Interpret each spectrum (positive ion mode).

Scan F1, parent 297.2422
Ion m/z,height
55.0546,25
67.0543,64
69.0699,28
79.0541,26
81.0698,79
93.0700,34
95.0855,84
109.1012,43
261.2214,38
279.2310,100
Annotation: Composition C18H33O3+; not identified further. (p = 1.00). Eluted at 6.4 min.
Peak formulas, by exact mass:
55.0546 C4H7+
67.0543 C5H7+
69.0699 C5H9+
79.0541 C6H7+
81.0698 C6H9+
93.0700 C7H9+
95.0855 C7H11+
109.1012 C8H13+
261.2214 C18H29O+ (loss of 2 H2O)
279.2310 C18H31O2+ (loss of H2O)

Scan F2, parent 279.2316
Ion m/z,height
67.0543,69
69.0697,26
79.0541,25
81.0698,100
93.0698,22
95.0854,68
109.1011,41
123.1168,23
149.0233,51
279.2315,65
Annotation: Composition C18H31O2+; not identified further. (p = 1.00). Eluted at 6.4 min.
Peak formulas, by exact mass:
67.0543 C5H7+
69.0697 C5H9+
79.0541 C6H7+
81.0698 C6H9+
93.0698 C7H9+
95.0854 C7H11+
109.1011 C8H13+
123.1168 C9H15+
279.2315 precursor

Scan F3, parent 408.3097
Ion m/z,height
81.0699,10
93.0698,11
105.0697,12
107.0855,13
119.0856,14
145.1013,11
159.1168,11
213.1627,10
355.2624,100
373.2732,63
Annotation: Composition C24H42NO4+; not identified further. Class: Steroids and steroid derivatives. (p = 1.00). Eluted at 6.1 min.
Possible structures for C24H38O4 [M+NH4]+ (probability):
37% Apocholic acid, CC(CCC(=O)O)C1CCC2=C3CCC4CC(O)CCC4(C)C3CC(O)C21C
7% 7alpha-hydroxy-3-oxo-5beta-cholan-24-oate, CC(CCC(=O)O)C1CCC2C3C(O)CC4CC(=O)CCC4(C)C3CCC12C
56% other
Peak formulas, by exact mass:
81.0699 C6H9+
93.0698 C7H9+
105.0697 C8H9+
107.0855 C8H11+
119.0856 C9H11+
145.1013 C11H13+
159.1168 C12H15+
213.1627 C16H21+
355.2624 C24H35O2+ (loss of 2 H2O + NH3)
373.2732 C24H37O3+ (loss of H2O + NH3)

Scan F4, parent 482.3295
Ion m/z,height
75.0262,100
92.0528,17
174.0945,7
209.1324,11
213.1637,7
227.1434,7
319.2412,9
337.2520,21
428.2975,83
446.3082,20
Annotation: Composition C27H48NO4S+; not identified further. Class: Steroids and steroid derivatives. (p = 1.00). Eluted at 6.4 min.
Peak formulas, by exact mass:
75.0262 C3H7S+
92.0528 C3H10NS+
174.0945 C8H16NOS+
209.1324 C16H17+
213.1637 C16H21+
227.1434 C16H19O+
319.2412 C24H31+
337.2520 C24H33O+
428.2975 C27H42NOS+ (loss of 3 H2O)
446.3082 C27H44NO2S+ (loss of 2 H2O)

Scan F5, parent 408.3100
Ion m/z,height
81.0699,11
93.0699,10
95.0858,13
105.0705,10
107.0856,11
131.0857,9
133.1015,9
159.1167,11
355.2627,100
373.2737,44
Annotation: Composition C24H42NO4+; not identified further. Class: Steroids and steroid derivatives. (p = 1.00). Eluted at 6.2 min.
Possible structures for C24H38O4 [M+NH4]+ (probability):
37% Apocholic acid, CC(CCC(=O)O)C1CCC2=C3CCC4CC(O)CCC4(C)C3CC(O)C21C
7% 7alpha-hydroxy-3-oxo-5beta-cholan-24-oate, CC(CCC(=O)O)C1CCC2C3C(O)CC4CC(=O)CCC4(C)C3CCC12C
56% other
Peak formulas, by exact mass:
81.0699 C6H9+
93.0699 C7H9+
95.0858 C7H11+
105.0705 C8H9+
107.0856 C8H11+
131.0857 C10H11+
133.1015 C10H13+
159.1167 C12H15+
355.2627 C24H35O2+ (loss of 2 H2O + NH3)
373.2737 C24H37O3+ (loss of H2O + NH3)

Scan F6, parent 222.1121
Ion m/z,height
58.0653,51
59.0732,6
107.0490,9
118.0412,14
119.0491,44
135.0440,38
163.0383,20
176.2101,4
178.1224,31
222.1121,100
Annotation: Composition C12H16NO3+; not identified further. (p = 1.00). Eluted at 6.2 min.
Peak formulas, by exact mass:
58.0653 C3H8N+
107.0490 C7H7O+
118.0412 C8H6O+•
119.0491 C8H7O+
135.0440 C8H7O2+ (loss of C4H9NO)
163.0383 C9H7O3+ (loss of C3H9N)
178.1224 C11H16NO+ (loss of CO2)
222.1121 precursor

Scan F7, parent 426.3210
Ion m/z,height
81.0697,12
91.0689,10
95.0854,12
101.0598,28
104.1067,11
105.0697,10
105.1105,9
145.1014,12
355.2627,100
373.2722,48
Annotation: Composition C24H44NO5+; not identified further. Class: Steroids and steroid derivatives. (p = 1.00). Eluted at 6.2 min.
Peak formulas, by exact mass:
81.0697 C6H9+
95.0854 C7H11+
101.0598 C5H9O2+
105.0697 C8H9+
145.1014 C11H13+
355.2627 C24H35O2+ (loss of H9NO3)
373.2722 C24H37O3+ (loss of 2 H2O + NH3)

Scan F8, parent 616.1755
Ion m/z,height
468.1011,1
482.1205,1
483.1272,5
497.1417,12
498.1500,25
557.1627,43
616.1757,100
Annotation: Not annotated. Eluted at 6.2 min.

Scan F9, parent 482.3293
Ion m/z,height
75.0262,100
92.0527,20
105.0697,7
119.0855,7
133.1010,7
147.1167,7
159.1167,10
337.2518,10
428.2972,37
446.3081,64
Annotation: Composition C27H48NO4S+; not identified further. (p = 1.00). Eluted at 6.3 min.
Peak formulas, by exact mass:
75.0262 C3H7S+
92.0527 C3H10NS+
105.0697 C8H9+
119.0855 C9H11+
133.1010 C10H13+
147.1167 C11H15+
159.1167 C12H15+
337.2518 C24H33O+
428.2972 C27H42NOS+ (loss of 3 H2O)
446.3081 C27H44NO2S+ (loss of 2 H2O)

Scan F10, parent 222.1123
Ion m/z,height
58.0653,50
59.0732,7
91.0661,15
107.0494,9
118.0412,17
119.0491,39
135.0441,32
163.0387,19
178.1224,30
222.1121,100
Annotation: Composition C12H16NO3+; not identified further. (p = 1.00). Eluted at 6.3 min.
Peak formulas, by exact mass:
58.0653 C3H8N+
107.0494 C7H7O+
118.0412 C8H6O+•
119.0491 C8H7O+
135.0441 C8H7O2+ (loss of C4H9NO)
163.0387 C9H7O3+ (loss of C3H9N)
178.1224 C11H16NO+ (loss of CO2)
222.1121 precursor

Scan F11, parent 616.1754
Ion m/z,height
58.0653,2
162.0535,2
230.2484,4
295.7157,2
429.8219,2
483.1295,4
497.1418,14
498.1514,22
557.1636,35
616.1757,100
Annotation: No annotation. Eluted at 6.2 min.

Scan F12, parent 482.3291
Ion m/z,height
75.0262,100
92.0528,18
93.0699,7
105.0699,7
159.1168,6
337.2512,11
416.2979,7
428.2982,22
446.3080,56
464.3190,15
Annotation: Likely formula C27H47NO4S ([M+H]+, ion C27H48NO4S+). (p = 0.97). Eluted at 6.2 min.
Possible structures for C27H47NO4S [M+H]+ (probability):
45% CSCCNC(=O)CCC(C)C1CCC2C3C(O)CC4CC(O)CCC4(C)C3CC(O)C12C
14% CSCCNC(=O)CCC(C)C1CCC2C3C(O)C(O)C4CC(O)CCC4(C)C3CCC12C
3% CSCCNC(=O)CCC(C)C1C(O)CC2C3C(O)CC4CC(O)CCC4(C)C3CCC21C (in silico)
38% other
Peak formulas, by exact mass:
75.0262 C3H7S+
92.0528 C3H10NS+
93.0699 C7H9+
105.0699 C8H9+
159.1168 C12H15+
337.2512 C24H33O+
416.2979 C26H42NOS+ (loss of CH6O3)
428.2982 C27H42NOS+ (loss of 3 H2O)
446.3080 C27H44NO2S+ (loss of 2 H2O)
464.3190 C27H46NO3S+ (loss of H2O)

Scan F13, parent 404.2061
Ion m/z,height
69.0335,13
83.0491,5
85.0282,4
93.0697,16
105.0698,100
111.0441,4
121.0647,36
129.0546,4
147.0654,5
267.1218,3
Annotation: Likely formula C22H26O6 ([M+NH4]+, ion C22H30NO6+). (p = 0.98). Eluted at 6.3 min.
Possible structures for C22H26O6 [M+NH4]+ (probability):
47% Cc1ccc(C2OC3COC(c4ccc(C)cc4)OC3C(C(O)CO)O2)cc1
9% Cc1ccc(C2OCC(C(O)C(O)C3COC(c4ccc(C)cc4)O3)O2)cc1
4% Cc1ccccc1C1OC2COC(c3ccccc3C)OC2C(C(O)CO)O1
3% Cc1ccc(C2OCC(C3OC(c4ccc(C)cc4)OC3C(O)CO)O2)cc1
37% other
Peak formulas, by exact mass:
69.0335 C4H5O+
83.0491 C5H7O+
93.0697 C7H9+
105.0698 C8H9+
121.0647 C8H9O+
147.0654 C6H11O4+

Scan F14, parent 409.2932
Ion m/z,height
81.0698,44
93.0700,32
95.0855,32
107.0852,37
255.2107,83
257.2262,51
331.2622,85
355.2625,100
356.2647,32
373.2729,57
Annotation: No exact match. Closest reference: aphidicolin, CC1(CO)C(O)CCC2(C)C1CCC1CC3CC12CCC3(O)CO ([M+H-H2O]+ 321.2424), shifted by +88.0524 (+C4H8O2). That gives C24H41O5+. The formula is firmer than the structure. Eluted at 6.2 min.
Peak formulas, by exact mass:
81.0698 C6H9+
93.0700 C7H9+
95.0855 C7H11+
107.0852 C8H11+
257.2262 C19H29+
355.2625 C24H35O2+ (loss of 3 H2O)
373.2729 C24H37O3+ (loss of 2 H2O)

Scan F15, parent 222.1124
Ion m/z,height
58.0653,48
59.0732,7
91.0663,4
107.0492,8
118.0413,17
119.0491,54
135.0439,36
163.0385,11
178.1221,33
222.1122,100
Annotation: Composition C12H16NO3+; not identified further. (p = 1.00). Eluted at 6.4 min.
Peak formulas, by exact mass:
58.0653 C3H8N+
107.0492 C7H7O+
118.0413 C8H6O+•
119.0491 C8H7O+
135.0439 C8H7O2+ (loss of C4H9NO)
163.0385 C9H7O3+ (loss of C3H9N)
178.1221 C11H16NO+ (loss of CO2)
222.1122 precursor

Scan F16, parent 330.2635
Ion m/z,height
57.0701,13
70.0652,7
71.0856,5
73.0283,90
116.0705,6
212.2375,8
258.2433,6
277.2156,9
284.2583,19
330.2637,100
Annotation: Composition C18H36NO4+; not identified further. (p = 0.99). Eluted at 6.4 min.
Peak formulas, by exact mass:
57.0701 C4H9+
70.0652 C4H8N+
71.0856 C5H11+
73.0283 C3H5O2+
116.0705 C5H10NO2+
212.2375 C14H30N+
258.2433 C15H32NO2+ (loss of C3H4O2)
277.2156 C18H29O2+ (loss of 2 H2O + NH3)
284.2583 C17H34NO2+ (loss of CH2O2)
330.2637 precursor

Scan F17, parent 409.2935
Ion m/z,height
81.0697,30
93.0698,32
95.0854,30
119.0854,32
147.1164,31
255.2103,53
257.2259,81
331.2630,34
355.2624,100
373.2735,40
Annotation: Composition C24H41O5+; not identified further. Class: Steroids and steroid derivatives. (p = 0.92). Eluted at 6.3 min.
Peak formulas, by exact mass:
81.0697 C6H9+
93.0698 C7H9+
95.0854 C7H11+
119.0854 C9H11+
147.1164 C11H15+
257.2259 C19H29+
331.2630 C22H35O2+ (loss of C2H6O3)
355.2624 C24H35O2+ (loss of 3 H2O)
373.2735 C24H37O3+ (loss of 2 H2O)

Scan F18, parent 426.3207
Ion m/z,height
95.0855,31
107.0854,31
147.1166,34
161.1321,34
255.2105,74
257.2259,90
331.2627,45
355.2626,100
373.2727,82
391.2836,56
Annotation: Likely formula C24H40O5 ([M+NH4]+, ion C24H44NO5+). Class: Steroids and steroid derivatives. (p = 0.99). Eluted at 6.3 min.
Peak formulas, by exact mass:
95.0855 C7H11+
107.0854 C8H11+
147.1166 C11H15+
161.1321 C12H17+
331.2627 C22H35O2+ (loss of C2H9NO3)
355.2626 C24H35O2+ (loss of H9NO3)
373.2727 C24H37O3+ (loss of 2 H2O + NH3)
391.2836 C24H39O4+ (loss of H2O + NH3)

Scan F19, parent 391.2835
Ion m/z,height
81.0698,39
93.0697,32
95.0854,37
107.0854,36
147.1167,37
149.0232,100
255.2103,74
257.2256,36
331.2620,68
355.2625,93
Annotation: Composition C24H39O4+; not identified further. Class: Steroids and steroid derivatives. (p = 1.00). Eluted at 6.2 min.
Peak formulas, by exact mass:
81.0698 C6H9+
93.0697 C7H9+
95.0854 C7H11+
107.0854 C8H11+
147.1167 C11H15+
149.0232 C8H5O3+
255.2103 C19H27+
257.2256 C19H29+
331.2620 C22H35O2+ (loss of C2H4O2)
355.2625 C24H35O2+ (loss of 2 H2O)

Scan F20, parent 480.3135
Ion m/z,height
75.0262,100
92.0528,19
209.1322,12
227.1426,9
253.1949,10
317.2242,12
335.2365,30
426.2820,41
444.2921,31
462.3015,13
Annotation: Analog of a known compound (CSCCNC1CCC2(C)C(C1)CC(O)C1C2CC(O)C2(C)C(C(C)CCC(=O)O)CCC12); mass difference -2.0157, -H2. So [M+H]+ of C27H45NO4S. The link is tentative. Eluted at 6.3 min.
Peak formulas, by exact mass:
75.0262 C3H7S+
92.0528 C3H10NS+
209.1322 C16H17+
227.1426 C16H19O+
335.2365 C24H31O+
444.2921 C27H42NO2S+ (loss of 2 H2O)
462.3015 C27H44NO3S+ (loss of H2O)

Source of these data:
Sample origin: Mus musculus
Mass spectrometer: Q Exactive
Run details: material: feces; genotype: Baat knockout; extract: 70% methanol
Data set: BAAT knockout mouse metabolome
Tags: Mouse, bile acid, BAAT
